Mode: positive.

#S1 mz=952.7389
105.0692:47[C8H9+] 107.0854:54[C8H11+] 109.1010:37[C8H13+] 117.0698:61[C9H9+] 119.0853:56[C9H11+] 121.1009:57[C9H13+] 131.0855:100[C10H11+] 133.1015:49[C10H13+] 135.1170:32[C10H15+] 145.1017:61[C11H13+] 147.1157:32[C11H15+] 159.1167:48[C12H15+] 201.1641:41[C15H21+] 633.4845:46
Call: C62H98NO6+; most likely C62H94O6 as [M+NH4]+. No structure assigned. Confidence 0.91. RT = 19.5 min Energy setting: 30.

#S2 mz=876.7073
95.0852:74[C7H11+] 105.0696:45[C8H9+] 109.1009:46[C8H13+] 119.0853:61[C9H11+] 121.1008:46[C9H13+] 131.0853:51[C10H11+] 133.1008:46[C10H13+] 145.1011:39[C11H13+] 159.1166:41[C12H15+] 161.1323:47[C12H17+] 201.1637:52[C15H21+] 299.2580:63[C18H35O3+] 557.4560:100[C36H61O4+] 563.5034:47[C36H67O4+]
Call: Lipid: TG 53:9 (C56H90O6, [M+NH4]+). RT = 19.6 min Energy setting: 30.

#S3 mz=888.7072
93.0697:38[C7H9+] 95.0853:57[C7H11+] 105.0697:41[C8H9+] 109.1009:37[C8H13+] 117.0696:56[C9H9+] 119.0852:51[C9H11+] 121.1009:39[C9H13+] 131.0853:77[C10H11+] 133.1009:41[C10H13+] 145.1010:46[C11H13+] 159.1165:39[C12H15+] 201.1636:77[C15H21+] 285.2441:89[C20H31N+•] 569.4563:100[C37H61O4+]
Call: Ion formula C57H94NO6+; adduct and structure open. Confidence 1.00. RT = 19.6 min Energy setting: 30.

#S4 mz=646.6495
238.2525:11[C16H32N+] 250.2527:100[C17H32N+] 268.2627:15[C17H34NO+] 646.6512:3[C43H84NO2+ (precursor)]
Call: Ion formula C43H84NO2+; adduct and structure open. Confidence 0.97. RT = 19.6 min Energy setting: 30.

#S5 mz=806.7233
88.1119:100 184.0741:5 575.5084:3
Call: Ion formula C50H96NO6+; adduct and structure open. Confidence 0.94. RT = 19.6 min Energy setting: 30.

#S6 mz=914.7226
105.0696:46[C8H9+] 107.0853:36[C8H11+] 109.1009:33[C8H13+] 117.0696:56[C9H9+] 119.0853:59[C9H11+] 121.1010:48[C9H13+] 131.0853:81[C10H11+] 133.1009:41[C10H13+] 135.1167:38[C10H15+] 145.1010:52[C11H13+] 159.1167:43[C12H15+] 201.1636:82[C15H21+] 311.2578:98[C19H35O3+] 595.4716:100[C39H63O4+]
Call: Lipid: TG 56:11 (C59H92O6, [M+NH4]+). RT = 19.6 min Energy setting: 30.

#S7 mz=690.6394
81.0698:43[C6H9+] 83.0854:62[C6H11+] 85.1010:30[C6H13+] 95.0854:49[C7H11+] 97.1010:100[C7H13+] 109.1007:38[C8H13+] 111.1166:61[C8H15+] 121.1008:19[C9H13+] 123.1168:38[C9H15+] 125.1323:24[C9H17+] 173.1326:16[C13H17+] 243.2098:29[C18H27+] 261.2210:48[C18H29O+] 279.2313:65[C18H31O2+]
Call: C44H84NO4+; most likely C44H80O4 as [M+NH4]+. No structure assigned. Confidence 0.90. RT = 19.6 min Energy setting: 30.

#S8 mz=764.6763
81.0695:4[C6H9+] 88.1118:3 95.0856:7[C7H11+] 102.1274:100 109.1009:4 110.1047:3 121.1017:5[C9H13+] 520.4427:6 521.4447:5 534.4590:4
Call: Ion formula C47H90NO6+; adduct and structure open. Confidence 0.90. RT = 19.6 min Energy setting: 30.

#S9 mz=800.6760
93.0696:65[C7H9+] 95.0853:100[C7H11+] 107.0850:49[C8H11+] 109.1007:67[C8H13+] 121.1008:95[C9H13+] 135.1164:92[C10H15+] 184.0728:43 481.4230:81[C30H57O4+] 505.4228:71[C32H57O4+] 515.4130:43 533.4562:87[C34H61O4+] 543.4433:50 557.4587:91 599.5042:40
Call: triacylglycerol; TG 47:5; C50H86O6; [M+NH4]+. RT = 19.6 min Energy setting: 30.

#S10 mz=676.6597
81.0697:57[C6H9+] 83.0854:77[C6H11+] 85.1010:17[C6H13+] 95.0853:100[C7H11+] 97.1009:76[C7H13+] 109.1009:100[C8H13+] 111.1166:54[C8H15+] 123.1165:52[C9H15+] 125.1320:21[C9H17+] 137.1322:27[C10H17+] 245.2265:27[C18H29+] 263.2373:33[C18H31O+] 361.3828:29[C26H49+] 379.3926:20[C26H51O+]
Call: Ion formula C44H86NO3+; adduct and structure open. Confidence 0.99. RT = 19.7 min Energy setting: 30.

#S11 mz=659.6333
81.0697:56[C6H9+] 83.0854:81[C6H11+] 85.1010:18[C6H13+] 95.0853:100[C7H11+] 97.1010:77[C7H13+] 109.1009:98[C8H13+] 111.1166:52[C8H15+] 123.1166:49[C9H15+] 125.1323:19[C9H17+] 137.1322:28[C10H17+] 151.1480:17[C11H19+] 245.2263:30[C18H29+] 263.2369:26[C18H31O+] 361.3829:20[C26H49+]
Call: Ion formula C44H83O3+; adduct and structure open. Another ion of the same compound would help confirm this. Confidence 0.90. RT = 19.7 min Energy setting: 30.

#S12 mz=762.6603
81.0697:16[C6H9+] 83.0854:20[C6H11+] 95.0853:20[C7H11+] 97.1010:12[C7H13+] 109.1009:19[C8H13+] 121.1009:29[C9H13+] 135.1166:23[C10H15+] 283.2266:12[C17H31O3+] 297.2420:15[C18H33O3+] 477.3940:12[C30H53O4+] 505.4248:100[C32H57O4+] 519.4404:49[C33H59O4+] 533.4563:49[C34H61O4+] 561.4877:22[C36H65O4+]
Call: [M+NH4]+ of TG 44:3, C47H84O6 (rule-based lipid annotation). RT = 19.7 min Energy setting: 30.

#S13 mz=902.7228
95.0853:49[C7H11+] 105.0696:38[C8H9+] 109.1009:30[C8H13+] 117.0696:45[C9H9+] 119.0852:49[C9H11+] 121.1009:34[C9H13+] 131.0853:67[C10H11+] 133.1009:36[C10H13+] 145.1010:42[C11H13+] 159.1167:36[C12H15+] 173.1322:28[C13H17+] 201.1635:64[C15H21+] 299.2578:83[C18H35O3+] 583.4716:100[C38H63O4+]
Call: triacylglycerol; TG 55:10; C58H92O6; [M+NH4]+. RT = 19.7 min Energy setting: 30.

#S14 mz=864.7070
91.0542:36[C7H7+] 93.0696:40[C7H9+] 95.0853:61[C7H11+] 105.0693:28[C8H9+] 107.0853:33[C8H11+] 109.1008:45[C8H13+] 117.0696:30[C9H9+] 119.0851:35[C9H11+] 121.1010:38[C9H13+] 131.0852:34[C10H11+] 135.1168:32[C10H15+] 159.1164:27[C12H15+] 201.1635:34[C15H21+] 545.4561:100[C35H61O4+]
Call: Level 3: TG 52:8 | C55H90O6 | [M+NH4]+. RT = 19.8 min Energy setting: 30.

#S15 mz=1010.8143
109.1009:8[C8H13+] 121.1008:5[C9H13+] 135.1171:5[C10H15+] 149.1327:4 247.2428:3 265.2527:7[C18H33O+] 310.3103:29[C20H40NO+] 603.5345:100[C39H71O4+] 604.5373:9
Call: C59H113NO9P+; most likely C59H112NO9P as [M+H]+. No structure assigned. Confidence 0.94. RT = 19.8 min Energy setting: 30.
Candidates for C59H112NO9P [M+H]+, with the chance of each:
  CCCCCCCCC=CCCCCCCCC(=O)OCC(COP(=O)(O)OCCNC(=O)CCCCCCCCCCCCCCCCC)OC(=O)CCCCCCCC=CCCCCCCCC (0.44)
  something else (0.56)

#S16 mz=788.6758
83.0854:31[C6H11+] 95.0853:61[C7H11+] 97.1009:23[C7H13+] 107.0853:21[C8H11+] 109.1009:34[C8H13+] 121.1010:43[C9H13+] 123.1166:29[C9H15+] 135.1166:32[C10H15+] 149.1322:25[C11H17+] 491.4087:43[C31H55O4+] 503.4094:44[C32H55O4+] 531.4398:52[C34H59O4+] 559.4717:100[C36H63O4+] 587.5037:99[C38H67O4+]
Call: Ion formula C49H90NO6+; adduct and structure open. Class: Glycerolipids. Confidence 0.97. RT = 19.8 min Energy setting: 30.

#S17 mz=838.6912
93.0695:31[C7H9+] 95.0852:53[C7H11+] 107.0851:31[C8H11+] 109.1008:40[C8H13+] 117.0696:26[C9H9+] 119.0854:26[C9H11+] 121.1012:46[C9H13+] 131.0853:38[C10H11+] 135.1167:39[C10H15+] 145.1011:27[C11H13+] 201.1639:41[C15H21+] 325.2733:100[C20H37O3+] 519.4417:75[C36H57NO+•] 609.4854:63[C40H65O4+]
Call: Ion formula C53H92NO6+; adduct and structure open. Confidence 1.00. RT = 19.8 min Energy setting: 30.

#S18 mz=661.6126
81.0698:46[C6H9+] 83.0854:78[C6H11+] 85.1009:26[C6H13+] 95.0853:59[C7H11+] 97.1009:100[C7H13+] 109.1008:49[C8H13+] 111.1165:59[C8H15+] 121.1010:33[C9H13+] 123.1167:32[C9H15+] 133.1004:27[C10H13+] 161.1319:26[C12H17+] 163.1481:25[C12H19+] 245.2262:79[C18H29+] 263.2365:74[C18H31O+]
Call: Best ion formula, uncertain: C43H81O4+. Confidence 0.75. RT = 19.8 min Energy setting: 30.

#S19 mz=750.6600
81.0697:17[C6H9+] 83.0854:9[C6H11+] 88.1119:9[C5H14N+] 95.0853:15[C7H11+] 109.1009:11[C8H13+] 121.1009:9[C9H13+] 123.1166:23[C9H15+] 135.1167:10[C10H15+] 437.3622:10[C27H49O4+] 451.3779:19[C28H51O4+] 465.3936:100[C29H53O4+] 493.4249:12[C31H57O4+] 575.5030:37[C37H67O4+] 589.5181:10[C38H69O4+]
Call: Lipid: TG 43:2 (C46H84O6, [M+NH4]+). RT = 19.8 min Energy setting: 30.

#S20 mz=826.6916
93.0697:25[C7H9+] 95.0853:52[C7H11+] 107.0853:22[C8H11+] 109.1009:38[C8H13+] 119.0852:22[C9H11+] 121.1008:35[C9H13+] 131.0852:28[C10H11+] 135.1167:33[C10H15+] 159.1167:23[C12H15+] 201.1636:32[C15H21+] 325.2735:28[C20H37O3+] 507.4409:100[C32H59O4+] 541.4259:35 561.4874:48[C36H65O4+]
Call: Level 3: TG 49:6 | C52H88O6 | [M+NH4]+. Only the total of carbons and double bonds is known. RT = 19.9 min Energy setting: 30.

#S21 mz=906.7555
95.0854:35[C7H11+] 97.1010:17[C7H13+] 107.0854:13[C8H11+] 109.1011:23[C8H13+] 121.1013:20[C9H13+] 135.1168:16[C10H15+] 149.1328:11[C11H17+] 265.2528:12[C18H33O+] 575.5054:12[C40H65NO+•] 589.5178:100[C38H69O4+] 591.5348:66[C38H71O4+] 601.5170:59[C39H69O4+] 603.5342:29[C39H71O4+] 871.7760:12
Call: Best ion formula, uncertain: C58H100NO6+. RT = 19.9 min Energy setting: 30.

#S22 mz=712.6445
81.0701:34[C6H9+] 85.1009:40[C6H13+] 88.1120:49 95.0854:86[C7H11+] 186.1062:37 202.9343:32 358.3839:35 425.3619:100[C26H49O4+] 439.3799:75 453.3933:69[C28H53O4+] 467.4026:43 478.2408:34 565.5178:51[C36H69O4+] 625.7816:35
Call: Ion formula C43H86NO6+; adduct and structure open. Confidence 1.00. RT = 19.9 min Energy setting: 30.

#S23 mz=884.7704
95.0856:100[C7H11+] 97.1017:48[C7H13+] 107.0849:42[C8H11+] 109.1015:95[C8H13+] 111.1175:42[C8H15+] 121.1010:84[C9H13+] 133.1013:37[C10H13+] 137.1330:32[C10H17+] 149.1335:58 204.1834:32 453.8097:33 532.4797:33 588.5096:48[C38H68O4+•] 616.5382:42
Call: C56H102NO6+; most likely C56H98O6 as [M+NH4]+. No structure assigned. Confidence 1.00. RT = 19.9 min Energy setting: 30.

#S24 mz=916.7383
105.0697:51[C8H9+] 107.0853:41[C8H11+] 109.1009:40[C8H13+] 117.0697:47[C9H9+] 119.0853:73[C9H11+] 121.1009:52[C9H13+] 131.0853:63[C10H11+] 133.1010:50[C10H13+] 145.1010:37[C11H13+] 159.1166:38[C12H15+] 161.1323:57[C12H17+] 201.1636:54[C15H21+] 339.2891:61[C21H39O3+] 597.4878:100[C39H65O4+]
Call: Ion formula C59H98NO6+; adduct and structure open. Confidence 1.00. RT = 19.9 min Energy setting: 30.

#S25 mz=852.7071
91.0540:23[C7H7+] 93.0696:22[C7H9+] 95.0853:45[C7H11+] 109.1009:30[C8H13+] 117.0697:21[C9H9+] 119.0854:25[C9H11+] 121.1009:42[C9H13+] 131.0853:34[C10H11+] 135.1167:34[C10H15+] 201.1636:37[C15H21+] 325.2740:24[C20H37O3+] 339.2890:33[C21H39O3+] 533.4563:100[C34H61O4+] 623.5023:24[C41H67O4+]
Call: Level 3: TG 51:7 | C54H90O6 | [M+NH4]+. RT = 19.9 min Energy setting: 30.

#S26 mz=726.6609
81.0699:21[C6H9+] 83.0853:14[C6H11+] 95.0854:23[C7H11+] 97.1011:19[C7H13+] 109.1011:12[C8H13+] 111.1169:10[C8H15+] 123.1165:26[C9H15+] 303.2301:14 439.3773:40[C27H51O4+] 467.4093:100[C29H55O4+] 495.4401:13[C31H59O4+] 523.4736:24 551.5030:35[C35H67O4+] 726.6505:14
Call: triacylglycerol; TG 41:0; C44H84O6; [M+NH4]+. RT = 19.9 min Energy setting: 30.

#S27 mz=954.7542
105.0699:87[C8H9+] 107.0857:51[C8H11+] 109.1008:47[C8H13+] 117.0700:73[C9H9+] 119.0854:88[C9H11+] 121.1012:88[C9H13+] 131.0854:93[C10H11+] 133.1012:67[C10H13+] 145.1014:60[C11H13+] 159.1169:88[C12H15+] 201.1638:100[C15H21+] 351.2888:74[C22H39O3+] 635.5099:92[C38H69NO6+•] 641.5446:58
Call: Ion formula C62H100NO6+; adduct and structure open. Confidence 0.97. RT = 20.0 min Energy setting: 30.

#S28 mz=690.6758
81.0698:60[C6H9+] 83.0853:80[C6H11+] 88.1121:81 95.0854:97[C7H11+] 97.1013:100[C7H13+] 102.1277:41 109.1011:94[C8H13+] 111.1168:66[C8H15+] 123.1169:70[C9H15+] 155.9475:31 430.2215:38 471.3912:37
Call: Level 4: C45H88NO3+. RT = 20.0 min Energy setting: 30.

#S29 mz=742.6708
81.0697:49[C6H9+] 83.0854:58[C6H11+] 95.0854:45[C7H11+] 97.1010:88[C7H13+] 111.1165:57[C8H15+] 119.0851:40[C9H11+] 121.1011:51[C9H13+] 133.1010:53[C10H13+] 135.1166:41[C10H15+] 161.1323:41[C12H17+] 175.1483:40[C13H19+] 201.1639:40[C15H21+] 285.2209:60[C20H29O+] 303.2320:100[C20H31O2+]
Call: C48H88NO4+; most likely C48H84O4 as [M+NH4]+. No structure assigned. Confidence 0.87. RT = 20.0 min Energy setting: 30.

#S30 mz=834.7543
88.1119:100 102.1276:8 603.5326:5[C39H71O4+]
Call: Ion formula C52H100NO6+; adduct and structure open. Class: Glycerolipids. Confidence 0.99. RT = 20.0 min Energy setting: 30.

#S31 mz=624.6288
69.0698:10[C5H9+] 71.0855:12[C5H11+] 83.0854:18[C6H11+] 85.1013:11[C6H13+] 88.1122:11[C5H14N+] 97.1008:31[C7H13+] 98.1044:6 102.1270:5[C6H16N+] 111.1161:21[C8H15+] 125.1322:7[C9H17+] 229.2168:10[C14H29O2+] 311.2944:31[C20H39O2+] 340.3562:42[C22H46NO+] 624.6287:100[C40H82NO3+ (precursor)]
Call: Ion formula C40H82NO3+; adduct and structure open. Confidence 0.98. RT = 20.0 min Energy setting: 30.

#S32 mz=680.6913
88.1120:31[C5H14N+] 252.2708:17 270.2801:30 410.4362:12 495.2644:21 551.3286:17 662.6786:100[C44H88NO2+] 663.6852:12 675.8362:12
Call: C44H90NO3+; most likely C44H89NO3 as [M+H]+. No structure assigned. Class: Sphingolipids. Confidence 0.96. RT = 20.0 min Energy setting: 30.

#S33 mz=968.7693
105.0697:48[C8H9+] 107.0852:42[C8H11+] 117.0693:42[C9H9+] 119.0852:67[C9H11+] 121.1009:48[C9H13+] 131.0852:55[C10H11+] 133.1012:44[C10H13+] 135.1165:31[C10H15+] 145.1009:44[C11H13+] 159.1168:35[C12H15+] 161.1329:32[C12H17+] 201.1636:47[C15H21+] 647.5043:42[C46H65NO+•] 649.5187:100[C43H69O4+]
Call: Ion formula C63H102NO6+; adduct and structure open. Confidence 1.00. RT = 20.0 min Energy setting: 30.

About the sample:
Source: Caenorhabditis elegans
Instrument: Thermo Orbitrap ID-X Tribrid
Run details: time: day 1 adult; method: positive mode lipidomics, C18; material: whole worms (day 1 adults); medium: NGM plates with OP50, 51 mM NaCl; genotype: wild type; chromatography: Reversed phase; Thermo Accucore Vanquish C18+ UHPLC (100 x 2.1mm, 1.5um)
Dataset: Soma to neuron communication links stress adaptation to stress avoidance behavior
